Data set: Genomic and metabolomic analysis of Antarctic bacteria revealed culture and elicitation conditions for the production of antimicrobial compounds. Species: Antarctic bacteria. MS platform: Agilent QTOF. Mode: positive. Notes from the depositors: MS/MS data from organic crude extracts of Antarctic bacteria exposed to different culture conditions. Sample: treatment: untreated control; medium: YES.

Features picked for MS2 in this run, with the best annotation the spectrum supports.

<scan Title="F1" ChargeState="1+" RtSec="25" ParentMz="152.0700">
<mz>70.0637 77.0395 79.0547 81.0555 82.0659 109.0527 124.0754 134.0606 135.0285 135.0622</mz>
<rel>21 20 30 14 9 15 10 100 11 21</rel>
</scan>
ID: Ion formula C8H10NO2+; adduct and structure open. May be an in-source fragment. Estimated probability 0.99.
Peak formulas, by exact mass: 134.0606 C8H8NO+ (loss of H2O); 124.0754 C7H10NO+ (loss of CO); 82.0659 C5H8N+ (loss of C3H2O2); 79.0547 C6H7+ (loss of C2H3NO2); 77.0395 C6H5+ (loss of C2H5NO2); 70.0637 C4H8N+ (loss of C4H2O2)

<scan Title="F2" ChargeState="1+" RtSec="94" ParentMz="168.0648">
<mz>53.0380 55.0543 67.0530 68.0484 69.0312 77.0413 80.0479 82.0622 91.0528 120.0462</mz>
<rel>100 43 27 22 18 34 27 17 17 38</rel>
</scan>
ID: Likely formula C8H9NO3 ([M+H]+, ion C8H10NO3+). Estimated probability 0.93.
Peak formulas, by exact mass: 91.0528 C7H7+ (loss of CH3NO3); 80.0479 C5H6N+ (loss of C3H4O3); 68.0484 C4H6N+ (loss of C4H4O3); 67.0530 C5H7+ (loss of C3H3NO3); 55.0543 C4H7+ (loss of C4H3NO3); 53.0380 C4H5+ (loss of C4H5NO3)

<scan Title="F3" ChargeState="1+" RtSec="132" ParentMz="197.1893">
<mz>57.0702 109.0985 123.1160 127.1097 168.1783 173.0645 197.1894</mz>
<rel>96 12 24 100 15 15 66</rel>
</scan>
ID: Ion formula C13H25O+; adduct and structure open. Estimated probability 0.94.
Chance of each structure for C13H24O [M+H]+: 7-Tridecen-2-one, CCCCCC=CCCCCC(C)=O 15%; 2,2-dimethylundec-10-en-4-one, C=CCCCCCC(=O)CC(C)(C)C 4%; 3-(2,4,4-trimethylpentan-2-yl)cyclopentan-1-one, CC(C)(C)CC(C)(C)C1CCC(=O)C1 4%; none of these 77%
Peak formulas, by exact mass: 197.1894 C13H25O+ (precursor); 127.1097 C8H15O+ (loss of C5H10); 123.1160 C9H15+ (loss of C4H10O); 57.0702 C4H9+ (loss of C9H16O)

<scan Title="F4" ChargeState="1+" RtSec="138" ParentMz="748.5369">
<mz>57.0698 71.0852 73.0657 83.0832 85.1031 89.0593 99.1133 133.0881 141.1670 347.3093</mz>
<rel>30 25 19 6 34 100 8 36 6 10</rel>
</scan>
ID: Ion formula C36H78NO14+; adduct and structure open. Estimated probability 0.99.
Peak formulas, by exact mass: 89.0593 C4H9O2+; 73.0657 C4H9O+; 71.0852 C5H11+; 57.0698 C4H9+
